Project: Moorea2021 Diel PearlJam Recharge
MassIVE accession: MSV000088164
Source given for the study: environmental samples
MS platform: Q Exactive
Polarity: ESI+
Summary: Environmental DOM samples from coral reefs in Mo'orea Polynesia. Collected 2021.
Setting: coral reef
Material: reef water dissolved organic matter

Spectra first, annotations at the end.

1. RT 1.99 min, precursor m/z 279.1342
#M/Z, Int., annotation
95.049, 1, C6H7O+ loss of C8H12N2O3
105.070, 1, C8H9+ loss of C6H10N2O4
110.060, 1, C6H8NO+ loss of C8H11NO3
123.079, 1, 
149.024, 5, C8H5O3+ loss of C6H14N2O
151.087, 2, C8H11N2O+ loss of C6H8O3
175.123, 1, C11H15N2+ loss of C3H4O4
205.099, 1, 
215.119, 1, 
215.140, 2, 
217.134, 2, C13H17N2O+ loss of CH2O3
218.118, 1, C13H16NO2+ loss of CH3NO2
233.129, 4, C13H17N2O2+ loss of CH2O2
243.113, 2, C14H15N2O2+ loss of 2 H2O
261.087, 2, 
261.123, 17, C14H17N2O3+ loss of H2O
262.108, 1, C14H16NO4+ loss of NH3
279.134, 100, C14H19N2O4+ precursor
2. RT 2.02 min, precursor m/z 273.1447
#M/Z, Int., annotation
83.049, 5, C5H7O+ loss of C7H14N2O4
97.065, 4, C6H9O+ loss of C6H12N2O4
100.076, 20, C5H10NO+ loss of C7H11NO4
111.044, 100, C6H7O2+ loss of C6H14N2O3
128.071, 83, C6H10NO2+ loss of C6H11NO3
129.055, 4, 
139.075, 4, 
145.097, 8, C6H13N2O2+ loss of C6H8O3
146.081, 13, C6H12NO3+ loss of C6H9NO2
164.071, 10, C9H10NO2+ loss of C3H11NO3
181.097, 13, C9H13N2O2+ loss of C3H8O3
196.097, 7, C10H14NO3+ loss of C2H7NO2
213.124, 11, C10H17N2O3+ loss of C2H4O2
228.123, 5, C11H18NO4+ loss of CH3NO
231.135, 4, 
238.107, 35, C12H16NO4+ loss of H2O + NH3
255.133, 10, 
256.118, 26, C12H18NO5+ loss of NH3
3. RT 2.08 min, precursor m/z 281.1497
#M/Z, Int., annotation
122.071, 2, 
123.079, 2, 
217.097, 1, C12H13N2O2+ loss of C2H8O2
218.080, 1, 
219.113, 1, C12H15N2O2+ loss of C2H6O2
221.129, 1, 
235.107, 1, C12H15N2O3+ loss of C2H6O
245.129, 24, C14H17N2O2+ loss of 2 H2O
263.103, 3, 
263.138, 25, C14H19N2O3+ loss of H2O
264.087, 1, 
281.150, 100, C14H21N2O4+ precursor
4. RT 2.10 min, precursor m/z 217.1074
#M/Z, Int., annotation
83.049, 14, C5H7O+ loss of C5H10O4
85.065, 9, C5H9O+ loss of C5H8O4
93.070, 11, C7H9+ loss of C3H8O5
95.049, 24, C6H7O+ loss of C4H10O4
97.065, 10, C6H9O+ loss of C4H8O4
101.060, 13, C5H9O2+ loss of C5H8O3
111.044, 63, C6H7O2+ loss of C4H10O3
113.060, 13, C6H9O2+ loss of C4H8O3
129.055, 21, C6H9O3+ loss of C4H8O2
135.080, 21, C9H11O+ loss of CH6O4
137.060, 19, C8H9O2+ loss of C2H8O3
153.091, 12, C9H13O2+ loss of CH2O2 + H2O
155.070, 100, C8H11O3+ loss of C2H6O2
163.075, 19, C10H11O2+ loss of 3 H2O
173.081, 83, C8H13O4+ loss of C2H4O
181.086, 38, C10H13O3+ loss of 2 H2O
199.097, 28, C10H15O4+ loss of H2O
217.107, 81, C10H17O5+ precursor
5. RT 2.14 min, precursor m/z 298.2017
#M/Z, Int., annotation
80.050, 9, C5H6N+
83.086, 12, C6H11+
88.039, 7, C3H6NO2+
95.086, 7, C7H11+
121.101, 5, C9H13+ loss of C7H15NO4
126.055, 43, C6H8NO2+ loss of C10H20O2
137.097, 12, C9H13O+ loss of C7H15NO3
168.102, 32, C9H14NO2+ loss of C7H14O2
186.113, 84, C9H16NO3+ loss of C7H12O
193.159, 9, C13H21O+ loss of C3H7NO3
240.159, 7, C13H22NO3+ loss of C3H6O
253.118, 11, 
262.109, 5, 
280.083, 9, 
280.120, 10, 
280.191, 50, C16H26NO3+ loss of H2O
281.113, 7, 
298.202, 100, C16H28NO4+ precursor
6. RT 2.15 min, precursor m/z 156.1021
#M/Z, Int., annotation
82.065, 2, C5H8N+ loss of C3H6O2
84.045, 1, 
95.086, 5, C7H11+ loss of CH3NO2
110.097, 12, C7H12N+ loss of CH2O2
120.081, 3, C8H10N+ loss of 2 H2O
138.091, 31, C8H12NO+ loss of H2O
156.102, 100, C8H14NO2+ precursor
7. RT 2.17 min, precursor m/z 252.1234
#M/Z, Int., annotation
81.034, 5, C5H5O+ loss of C8H13NO3
113.060, 8, C6H9O2+ loss of C7H9NO2
153.055, 5, C8H9O3+ loss of C5H9NO
156.102, 6, C8H14NO2+ loss of C5H4O2
164.143, 3, 
206.118, 3, 
217.107, 8, 
234.076, 4, 
234.113, 100, C13H16NO3+ loss of H2O
235.108, 3, 
252.124, 49, C13H18NO4+ precursor
8. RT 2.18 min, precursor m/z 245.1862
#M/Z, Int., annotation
83.086, 4, C6H11+ loss of C6H14N2O3
100.112, 83, C6H14N+ loss of C6H11NO3
111.044, 3, 
117.139, 6, C6H17N2+ loss of C6H8O3
209.165, 19, C12H21N2O+ loss of 2 H2O
210.149, 3, 
227.176, 10, C12H23N2O2+ loss of H2O
245.186, 100, C12H25N2O3+ precursor

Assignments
1 (279.1342): Ion formula probably C14H19N2O4+.
Chance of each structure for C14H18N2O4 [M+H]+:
  O=C(O)C1CCC2=NC3CC(C(=O)O)CCC3=NC2C1, p=32%
  something else, p=68%
2 (273.1447): Likely formula C12H20N2O5 ([M+H]+, ion C12H21N2O5+). (p = 0.89)
3 (281.1497): Composition C14H21N2O4+; not identified further.
Chance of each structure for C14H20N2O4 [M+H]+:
  NCCCC(NC(Cc1ccccc1)C(=O)O)C(=O)O, p=16%
  2,5-bis(propylamino)terephthalic acid, CCCNc1cc(C(=O)O)c(NCCC)cc1C(=O)O, p=9%
  something else, p=75%
4 (217.1074): Ion formula probably C10H17O5+. (p = 0.80)
5 (298.2017): Composition C16H28NO4+; not identified further.
6 (156.1021): Likely formula C8H13NO2 ([M+H]+, ion C8H14NO2+). (p = 0.84)
7 (252.1234): Likely formula C13H17NO4 ([M+H]+, ion C13H18NO4+).
8 (245.1862): Likely formula C12H24N2O3 ([M+H]+, ion C12H25N2O3+). (p = 0.99).
Chance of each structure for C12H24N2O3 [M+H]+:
  6-(6-aminohexylamino)-6-oxohexanoic acid, NCCCCCCNC(=O)CCCCC(=O)O (in silico), p=22%
  something else, p=78%
